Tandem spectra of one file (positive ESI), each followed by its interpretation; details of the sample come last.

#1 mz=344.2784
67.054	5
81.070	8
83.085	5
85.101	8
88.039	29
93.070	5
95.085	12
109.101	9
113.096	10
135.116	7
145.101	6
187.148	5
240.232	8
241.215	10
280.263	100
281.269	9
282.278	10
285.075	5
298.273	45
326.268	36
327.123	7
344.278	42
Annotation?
Composition C19H38NO4+; not identified further. Estimated probability 1.00. Eluted at 5.2 min.
Peak assignments: 67.054 = C5H7+; 81.070 = C6H9+; 83.085 = C6H11+; 85.101 = C6H13+; 88.039 = C3H6NO2+; 93.070 = C7H9+; 95.085 = C7H11+; 109.101 = C8H13+; 113.096 = C7H13O+; 135.116 = C10H15+; 145.101 = C11H13+; 187.148 = C14H19+; 240.232 = C15H30NO+; 241.215 = C15H29O2+; 280.263 = C18H34NO+ loss of CH2O2 + H2O; 282.278 = C18H36NO+ loss of CH2O3; 298.273 = C18H36NO2+ loss of CH2O2; 326.268 = C19H36NO3+ loss of H2O; 344.278 = C19H38NO4+ precursor

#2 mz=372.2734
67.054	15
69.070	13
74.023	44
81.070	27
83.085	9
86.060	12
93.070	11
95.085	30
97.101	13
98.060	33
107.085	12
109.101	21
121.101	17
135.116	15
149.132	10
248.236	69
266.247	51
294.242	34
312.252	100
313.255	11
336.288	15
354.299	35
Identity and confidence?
Composition C20H38NO5+; not identified further. Likely class: Carboxylic acids and derivatives. Estimated probability 0.99. Eluted at 5.3 min.
Peak assignments: 67.054 = C5H7+; 69.070 = C5H9+; 74.023 = C2H4NO2+; 81.070 = C6H9+; 83.085 = C6H11+; 86.060 = C4H8NO+; 93.070 = C7H9+; 95.085 = C7H11+; 97.101 = C7H13+; 98.060 = C5H8NO+; 107.085 = C8H11+; 109.101 = C8H13+; 135.116 = C10H15+; 149.132 = C11H17+; 248.236 = C17H30N+; 266.247 = C17H32NO+; 294.242 = C18H32NO2+ loss of C2H6O3; 312.252 = C18H34NO3+ loss of C2H4O2

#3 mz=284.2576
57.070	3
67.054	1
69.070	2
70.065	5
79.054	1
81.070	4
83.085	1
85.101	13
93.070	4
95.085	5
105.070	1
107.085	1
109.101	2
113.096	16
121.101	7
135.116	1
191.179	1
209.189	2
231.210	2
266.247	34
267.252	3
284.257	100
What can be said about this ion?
Likely formula C17H33NO2 ([M+H]+, ion C17H34NO2+). Estimated probability 0.96. Eluted at 5.3 min.
Peak assignments: 57.070 = C4H9+; 67.054 = C5H7+; 69.070 = C5H9+; 70.065 = C4H8N+; 79.054 = C6H7+; 81.070 = C6H9+; 85.101 = C6H13+; 93.070 = C7H9+; 95.085 = C7H11+; 109.101 = C8H13+; 113.096 = C7H13O+; 191.179 = C14H23+ loss of C3H11NO2; 209.189 = C14H25O+ loss of C3H9NO; 231.210 = C17H27+ loss of 2 H2O + NH3; 266.247 = C17H32NO+ loss of H2O; 284.257 = C17H34NO2+ precursor
Candidates for C17H33NO2 [M+H]+, with the chance of each: CCCCCCC(=O)CCCCC1CCC(O)C(C)N1 (in silico), p=12%; other, p=88%

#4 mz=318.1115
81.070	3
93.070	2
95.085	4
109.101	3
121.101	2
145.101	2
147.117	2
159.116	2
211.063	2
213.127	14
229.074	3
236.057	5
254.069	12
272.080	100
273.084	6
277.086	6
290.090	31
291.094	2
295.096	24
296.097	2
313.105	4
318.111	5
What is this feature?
Not annotated. Eluted at 5.3 min.

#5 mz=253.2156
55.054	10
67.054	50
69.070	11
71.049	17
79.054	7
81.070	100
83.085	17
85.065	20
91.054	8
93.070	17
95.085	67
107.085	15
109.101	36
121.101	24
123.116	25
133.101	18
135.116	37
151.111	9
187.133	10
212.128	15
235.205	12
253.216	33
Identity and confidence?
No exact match. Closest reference: FA 17:2;O ([M+H-H2O]+ 265.2162), shifted by -12.0000 (-C). 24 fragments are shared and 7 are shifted. Ion formula C16H29O2+. The scaffold is a hypothesis. Eluted at 5.3 min.
Peak assignments: 55.054 = C4H7+; 67.054 = C5H7+; 69.070 = C5H9+; 71.049 = C4H7O+; 79.054 = C6H7+; 81.070 = C6H9+; 83.085 = C6H11+; 85.065 = C5H9O+; 91.054 = C7H7+; 93.070 = C7H9+; 95.085 = C7H11+; 107.085 = C8H11+; 109.101 = C8H13+; 123.116 = C9H15+; 133.101 = C10H13+; 135.116 = C10H15+; 151.111 = C10H15O+; 253.216 = C16H29O2+ precursor

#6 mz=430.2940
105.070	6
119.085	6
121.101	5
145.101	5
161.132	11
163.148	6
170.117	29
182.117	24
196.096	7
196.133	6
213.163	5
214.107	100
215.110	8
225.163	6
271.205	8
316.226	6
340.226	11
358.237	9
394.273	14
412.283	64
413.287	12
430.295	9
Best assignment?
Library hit: CCC(C)c1c(O)c(C(=O)C2C3C(C)CC(C)CC3C=CC2C2(C)OC2C)c(O)n1C; C26H39NO4; [M+H]+. Eluted at 5.3 min.
Peak assignments: 105.070 = C8H9+; 119.085 = C9H11+; 145.101 = C11H13+; 161.132 = C12H17+; 163.148 = C12H19+; 170.117 = C9H16NO2+ (*c1c(O)c(C(C)CC)n(C)c1O); 182.117 = C10H16NO2+; 196.096 = C10H14NO3+ (*C(=O)c1c(O)c(C(C)CC)n(C)c1O); 196.133 = C11H18NO2+; 213.163 = C16H21+; 214.107 = C10H16NO4+; 225.163 = C17H21+; 316.226 = C20H30NO2+; 340.226 = C22H30NO2+ loss of C4H10O2; 358.237 = C22H32NO3+ (*C1C=CC2CC(C)CC(C)C2C1C(=O)c1c(O)c(C(C)CC)n(C)c1O); 394.273 = C26H36NO2+ loss of 2 H2O; 412.283 = C26H38NO3+ loss of H2O; 430.295 = C26H40NO4+ precursor

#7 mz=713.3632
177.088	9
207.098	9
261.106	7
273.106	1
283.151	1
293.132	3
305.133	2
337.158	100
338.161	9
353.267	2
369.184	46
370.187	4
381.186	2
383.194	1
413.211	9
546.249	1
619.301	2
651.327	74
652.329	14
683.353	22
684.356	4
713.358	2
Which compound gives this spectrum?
Unknown. Eluted at 5.3 min.

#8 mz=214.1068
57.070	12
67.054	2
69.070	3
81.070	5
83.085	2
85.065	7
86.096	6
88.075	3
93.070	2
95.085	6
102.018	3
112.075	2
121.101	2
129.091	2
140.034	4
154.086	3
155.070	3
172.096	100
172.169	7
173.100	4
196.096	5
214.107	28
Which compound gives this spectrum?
Composition C10H16NO4+; not identified further. Estimated probability 1.00. Eluted at 5.3 min.
Peak assignments: 57.070 = C4H9+; 81.070 = C6H9+; 85.065 = C5H9O+; 86.096 = C5H12N+; 95.085 = C7H11+; 172.096 = C8H14NO3+ loss of C2H2O; 196.096 = C10H14NO3+ loss of H2O; 214.107 = C10H16NO4+ precursor

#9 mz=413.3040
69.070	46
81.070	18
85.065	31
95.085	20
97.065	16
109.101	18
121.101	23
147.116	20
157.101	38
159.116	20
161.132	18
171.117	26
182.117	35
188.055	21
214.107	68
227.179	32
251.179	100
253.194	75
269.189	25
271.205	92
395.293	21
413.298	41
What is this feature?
Composition C27H41O3+; not identified further. Estimated probability 1.00. Eluted at 5.3 min.
Peak assignments: 69.070 = C5H9+; 81.070 = C6H9+; 85.065 = C5H9O+; 95.085 = C7H11+; 97.065 = C6H9O+; 109.101 = C8H13+; 147.116 = C11H15+; 157.101 = C12H13+; 159.116 = C12H15+; 161.132 = C12H17+; 171.117 = C13H15+; 227.179 = C17H23+; 251.179 = C19H23+; 253.194 = C19H25+; 269.189 = C19H25O+; 271.205 = C19H27O+; 395.293 = C27H39O2+ loss of H2O

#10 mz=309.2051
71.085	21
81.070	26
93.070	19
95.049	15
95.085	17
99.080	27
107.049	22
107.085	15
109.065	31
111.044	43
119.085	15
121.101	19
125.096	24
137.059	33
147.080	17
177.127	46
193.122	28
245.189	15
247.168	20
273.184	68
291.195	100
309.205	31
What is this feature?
Composition C18H29O4+; not identified further. Estimated probability 0.98. Eluted at 5.3 min.
Peak assignments: 71.085 = C5H11+; 81.070 = C6H9+; 93.070 = C7H9+; 95.049 = C6H7O+; 95.085 = C7H11+; 99.080 = C6H11O+; 107.049 = C7H7O+; 107.085 = C8H11+; 109.065 = C7H9O+; 111.044 = C6H7O2+; 119.085 = C9H11+; 125.096 = C8H13O+; 137.059 = C8H9O2+; 147.080 = C10H11O+; 177.127 = C12H17O+; 193.122 = C12H17O2+; 245.189 = C17H25O+ loss of CH2O2 + H2O; 247.168 = C16H23O2+ loss of C2H6O2; 273.184 = C18H25O2+ loss of 2 H2O; 291.195 = C18H27O3+ loss of H2O; 309.205 = C18H29O4+ precursor

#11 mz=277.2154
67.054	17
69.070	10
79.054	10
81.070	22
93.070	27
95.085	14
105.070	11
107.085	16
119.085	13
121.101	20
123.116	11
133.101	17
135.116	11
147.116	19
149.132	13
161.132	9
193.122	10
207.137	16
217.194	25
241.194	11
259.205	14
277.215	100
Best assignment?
Composition C18H29O2+; not identified further. Likely class: Fatty Acyls. Estimated probability 1.00. Eluted at 5.4 min.
Peak assignments: 67.054 = C5H7+; 69.070 = C5H9+; 79.054 = C6H7+; 81.070 = C6H9+; 93.070 = C7H9+; 95.085 = C7H11+; 105.070 = C8H9+; 107.085 = C8H11+; 119.085 = C9H11+; 123.116 = C9H15+; 133.101 = C10H13+; 135.116 = C10H15+; 147.116 = C11H15+; 149.132 = C11H17+; 161.132 = C12H17+; 193.122 = C12H17O2+ loss of C6H12; 207.137 = C13H19O2+ loss of C5H10; 217.194 = C16H25+ loss of C2H4O2; 241.194 = C18H25+ loss of 2 H2O; 259.205 = C18H27O+ loss of H2O; 277.215 = C18H29O2+ precursor

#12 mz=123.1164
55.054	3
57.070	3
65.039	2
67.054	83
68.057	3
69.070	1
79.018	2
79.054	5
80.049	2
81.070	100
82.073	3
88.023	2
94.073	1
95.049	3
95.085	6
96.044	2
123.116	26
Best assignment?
Composition C9H15+; not identified further. Estimated probability 1.00. Eluted at 5.4 min.
Peak assignments: 67.054 = C5H7+ loss of C4H8; 79.054 = C6H7+ loss of C3H8; 81.070 = C6H9+ loss of C3H6; 95.085 = C7H11+ loss of C2H4; 123.116 = C9H15+ precursor

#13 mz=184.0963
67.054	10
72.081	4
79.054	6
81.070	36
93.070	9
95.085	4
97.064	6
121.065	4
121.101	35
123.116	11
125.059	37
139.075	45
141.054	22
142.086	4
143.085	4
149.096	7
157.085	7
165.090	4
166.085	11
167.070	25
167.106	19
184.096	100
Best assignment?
Likely formula C9H13NO3 ([M+H]+, ion C9H14NO3+). Estimated probability 0.92. Eluted at 5.4 min.
Peak assignments: 67.054 = C5H7+; 72.081 = C4H10N+; 79.054 = C6H7+; 81.070 = C6H9+; 93.070 = C7H9+ loss of C2H5NO3; 95.085 = C7H11+ loss of C2H3NO3; 97.064 = C6H9O+ loss of C3H5NO2; 121.065 = C8H9O+ loss of CH5NO2; 125.059 = C7H9O2+ loss of C2H5NO; 139.075 = C8H11O2+ loss of CH3NO; 141.054 = C7H9O3+ loss of C2H5N; 142.086 = C7H12NO2+ loss of C2H2O; 157.085 = C8H13O3+ loss of HCN; 166.085 = C9H12NO2+ loss of H2O; 167.070 = C9H11O3+ loss of NH3; 184.096 = C9H14NO3+ precursor
Candidates for C9H13NO3 [M+H]+, with the chance of each: 3-Aipta, CC(=O)C1=C(O)C(C(C)C)NC1=O, p=20%; other, p=80%

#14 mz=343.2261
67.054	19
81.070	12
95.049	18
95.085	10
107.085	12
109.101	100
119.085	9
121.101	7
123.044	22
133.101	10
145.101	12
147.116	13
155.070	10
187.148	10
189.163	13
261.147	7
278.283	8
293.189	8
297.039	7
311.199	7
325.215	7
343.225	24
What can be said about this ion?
Composition C22H31O3+; not identified further. Estimated probability 1.00. Eluted at 5.4 min.
Peak assignments: 67.054 = C5H7+; 81.070 = C6H9+; 95.049 = C6H7O+; 95.085 = C7H11+; 107.085 = C8H11+; 109.101 = C8H13+; 119.085 = C9H11+; 123.044 = C7H7O2+; 133.101 = C10H13+; 145.101 = C11H13+; 147.116 = C11H15+; 155.070 = C8H11O3+; 187.148 = C14H19+; 189.163 = C14H21+; 261.147 = C16H21O3+ loss of C6H10; 293.189 = C21H25O+ loss of CH6O2; 311.199 = C21H27O2+ loss of CH4O; 325.215 = C22H29O2+ loss of H2O; 343.225 = C22H31O3+ precursor

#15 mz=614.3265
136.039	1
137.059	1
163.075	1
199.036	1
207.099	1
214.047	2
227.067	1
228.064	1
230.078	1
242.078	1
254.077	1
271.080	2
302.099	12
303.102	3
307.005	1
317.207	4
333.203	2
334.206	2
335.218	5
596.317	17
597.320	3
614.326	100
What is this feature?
Unassigned. Eluted at 5.5 min.

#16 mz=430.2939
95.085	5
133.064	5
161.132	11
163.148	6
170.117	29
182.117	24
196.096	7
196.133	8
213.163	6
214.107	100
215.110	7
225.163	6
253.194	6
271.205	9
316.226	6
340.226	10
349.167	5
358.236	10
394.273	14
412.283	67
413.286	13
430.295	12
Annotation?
[M+H]+ of C26H39NO4; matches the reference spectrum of CCC(C)c1c(O)c(C(=O)C2C3C(C)CC(C)CC3C=CC2C2(C)OC2C)c(O)n1C. Eluted at 5.5 min.
Peak assignments: 95.085 = C7H11+; 161.132 = C12H17+; 163.148 = C12H19+; 170.117 = C9H16NO2+ (*c1c(O)c(C(C)CC)n(C)c1O); 182.117 = C10H16NO2+; 196.096 = C10H14NO3+ (*C(=O)c1c(O)c(C(C)CC)n(C)c1O); 196.133 = C11H18NO2+; 213.163 = C16H21+; 214.107 = C10H16NO4+; 225.163 = C17H21+; 316.226 = C20H30NO2+; 340.226 = C22H30NO2+ loss of C4H10O2; 358.236 = C22H32NO3+ (*C1C=CC2CC(C)CC(C)C2C1C(=O)c1c(O)c(C(C)CC)n(C)c1O); 394.273 = C26H36NO2+ loss of 2 H2O; 412.283 = C26H38NO3+ loss of H2O; 430.295 = C26H40NO4+ precursor

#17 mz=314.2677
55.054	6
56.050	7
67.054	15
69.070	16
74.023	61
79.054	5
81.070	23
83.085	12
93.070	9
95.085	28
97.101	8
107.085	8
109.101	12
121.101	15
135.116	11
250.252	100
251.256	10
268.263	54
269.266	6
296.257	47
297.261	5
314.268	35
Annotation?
Composition C18H36NO3+; not identified further. Estimated probability 1.00. Eluted at 5.5 min.
Peak assignments: 55.054 = C4H7+; 56.050 = C3H6N+; 67.054 = C5H7+; 69.070 = C5H9+; 74.023 = C2H4NO2+; 79.054 = C6H7+; 81.070 = C6H9+; 83.085 = C6H11+; 93.070 = C7H9+; 95.085 = C7H11+; 97.101 = C7H13+; 107.085 = C8H11+; 109.101 = C8H13+; 135.116 = C10H15+; 250.252 = C17H32N+ loss of CH2O2 + H2O; 268.263 = C17H34NO+ loss of CH2O2; 296.257 = C18H34NO2+ loss of H2O; 314.268 = C18H36NO3+ precursor

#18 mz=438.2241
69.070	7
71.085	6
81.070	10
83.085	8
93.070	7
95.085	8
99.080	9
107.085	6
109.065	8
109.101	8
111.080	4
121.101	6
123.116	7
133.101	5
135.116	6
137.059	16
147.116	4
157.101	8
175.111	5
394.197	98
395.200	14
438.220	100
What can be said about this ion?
Likely formula C24H33NO5 ([M+Na]+, ion C24H33NNaO5+). Estimated probability 0.90. Eluted at 5.5 min.
Peak assignments: 69.070 = C5H9+; 71.085 = C5H11+; 81.070 = C6H9+; 83.085 = C6H11+; 93.070 = C7H9+; 95.085 = C7H11+; 99.080 = C6H11O+; 107.085 = C8H11+; 109.065 = C7H9O+; 109.101 = C8H13+; 111.080 = C7H11O+; 123.116 = C9H15+; 133.101 = C10H13+; 135.116 = C10H15+; 137.059 = C8H9O2+; 157.101 = C12H13+; 175.111 = C12H15O+; 394.197 = C22H29NNaO4+ loss of C2H4O; 438.220 = C24H33NNaO5+ precursor

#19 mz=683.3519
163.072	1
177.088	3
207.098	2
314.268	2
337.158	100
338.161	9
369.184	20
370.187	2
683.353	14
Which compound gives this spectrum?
No confident match or formula. Eluted at 5.5 min.

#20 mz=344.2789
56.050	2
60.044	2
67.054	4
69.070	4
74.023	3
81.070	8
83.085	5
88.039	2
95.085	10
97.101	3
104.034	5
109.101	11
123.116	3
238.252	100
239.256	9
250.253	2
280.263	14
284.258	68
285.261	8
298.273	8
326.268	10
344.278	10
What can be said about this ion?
Composition C19H38NO4+; not identified further. Likely class: Carboxylic acids and derivatives. Estimated probability 0.99. Eluted at 5.5 min.
Peak assignments: 67.054 = C5H7+; 69.070 = C5H9+; 81.070 = C6H9+; 83.085 = C6H11+; 95.085 = C7H11+; 104.034 = C3H6NO3+; 109.101 = C8H13+; 238.252 = C16H32N+; 280.263 = C18H34NO+ loss of CH2O2 + H2O; 284.258 = C17H34NO2+ loss of C2H4O2; 298.273 = C18H36NO2+ loss of CH2O2; 326.268 = C19H36NO3+ loss of H2O; 344.278 = C19H38NO4+ precursor

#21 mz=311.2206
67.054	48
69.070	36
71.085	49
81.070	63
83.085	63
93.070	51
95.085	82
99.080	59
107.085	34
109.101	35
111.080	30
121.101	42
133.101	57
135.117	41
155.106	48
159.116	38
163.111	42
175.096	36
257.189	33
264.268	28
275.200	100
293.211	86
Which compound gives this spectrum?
Composition C18H31O4+; not identified further. Estimated probability 1.00. Eluted at 5.5 min.
Peak assignments: 67.054 = C5H7+; 69.070 = C5H9+; 71.085 = C5H11+; 81.070 = C6H9+; 83.085 = C6H11+; 93.070 = C7H9+; 95.085 = C7H11+; 99.080 = C6H11O+; 107.085 = C8H11+; 109.101 = C8H13+; 111.080 = C7H11O+; 133.101 = C10H13+; 135.117 = C10H15+; 155.106 = C9H15O2+; 159.116 = C12H15+; 163.111 = C11H15O+; 175.096 = C8H15O4+; 257.189 = C18H25O+ loss of 3 H2O; 275.200 = C18H27O2+ loss of 2 H2O; 293.211 = C18H29O3+ loss of H2O

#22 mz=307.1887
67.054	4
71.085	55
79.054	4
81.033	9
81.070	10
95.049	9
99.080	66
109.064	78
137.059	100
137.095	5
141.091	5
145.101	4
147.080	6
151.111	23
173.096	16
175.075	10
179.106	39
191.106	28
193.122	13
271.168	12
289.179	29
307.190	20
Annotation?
Composition C18H27O4+; not identified further. Estimated probability 1.00. Eluted at 5.6 min.
Peak assignments: 71.085 = C5H11+; 81.033 = C5H5O+; 81.070 = C6H9+; 95.049 = C6H7O+; 99.080 = C6H11O+; 109.064 = C7H9O+; 137.059 = C8H9O2+; 137.095 = C9H13O+; 141.091 = C8H13O2+; 147.080 = C10H11O+; 151.111 = C10H15O+; 173.096 = C12H13O+; 175.075 = C11H11O2+; 179.106 = C11H15O2+; 191.106 = C12H15O2+; 193.122 = C12H17O2+; 271.168 = C18H23O2+ loss of 2 H2O; 289.179 = C18H25O3+ loss of H2O; 307.190 = C18H27O4+ precursor

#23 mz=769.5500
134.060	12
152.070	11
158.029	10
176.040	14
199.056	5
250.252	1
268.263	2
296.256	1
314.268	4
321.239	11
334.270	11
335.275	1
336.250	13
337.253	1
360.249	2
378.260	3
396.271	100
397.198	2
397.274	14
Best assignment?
No annotation. Eluted at 5.6 min.

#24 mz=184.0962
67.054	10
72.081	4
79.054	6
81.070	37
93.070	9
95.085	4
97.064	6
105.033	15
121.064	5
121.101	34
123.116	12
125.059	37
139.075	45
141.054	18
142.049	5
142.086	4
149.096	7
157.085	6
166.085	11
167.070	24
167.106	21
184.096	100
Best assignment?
Likely formula C9H13NO3 ([M+H]+, ion C9H14NO3+). Estimated probability 0.92. Eluted at 5.6 min.
Peak assignments: 67.054 = C5H7+; 72.081 = C4H10N+; 79.054 = C6H7+; 81.070 = C6H9+; 93.070 = C7H9+ loss of C2H5NO3; 95.085 = C7H11+ loss of C2H3NO3; 97.064 = C6H9O+ loss of C3H5NO2; 105.033 = C7H5O+ loss of C2H9NO2; 121.064 = C8H9O+ loss of CH5NO2; 125.059 = C7H9O2+ loss of C2H5NO; 139.075 = C8H11O2+ loss of CH3NO; 141.054 = C7H9O3+ loss of C2H5N; 142.049 = C6H8NO3+ loss of C3H6; 142.086 = C7H12NO2+ loss of C2H2O; 157.085 = C8H13O3+ loss of HCN; 166.085 = C9H12NO2+ loss of H2O; 167.070 = C9H11O3+ loss of NH3; 184.096 = C9H14NO3+ precursor
Candidates for C9H13NO3 [M+H]+, with the chance of each: 3-Aipta, CC(=O)C1=C(O)C(C(C)C)NC1=O, p=20%; other, p=80%

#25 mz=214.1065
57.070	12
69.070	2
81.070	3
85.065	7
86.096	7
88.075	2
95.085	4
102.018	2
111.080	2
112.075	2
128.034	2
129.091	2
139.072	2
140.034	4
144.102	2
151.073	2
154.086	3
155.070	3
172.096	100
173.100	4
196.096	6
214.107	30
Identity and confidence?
Composition C10H16NO4+; not identified further. Estimated probability 1.00. Eluted at 5.6 min.
Peak assignments: 57.070 = C4H9+; 85.065 = C5H9O+; 86.096 = C5H12N+; 172.096 = C8H14NO3+ loss of C2H2O; 196.096 = C10H14NO3+ loss of H2O; 214.107 = C10H16NO4+ precursor

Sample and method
Source: Alternaria
Mass spectrometer: Q Exactive
Preparation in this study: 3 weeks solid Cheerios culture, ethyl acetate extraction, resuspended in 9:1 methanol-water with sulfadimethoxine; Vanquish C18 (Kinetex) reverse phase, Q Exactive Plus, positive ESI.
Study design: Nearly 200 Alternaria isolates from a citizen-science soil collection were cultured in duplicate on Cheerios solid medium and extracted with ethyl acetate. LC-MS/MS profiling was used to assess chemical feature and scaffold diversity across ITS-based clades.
Material: fungal culture extract
Time: 3 weeks
Method: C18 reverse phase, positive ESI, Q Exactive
Extract: ethyl acetate
Study: Chemical and Genetic Fungal Diversity
MassIVE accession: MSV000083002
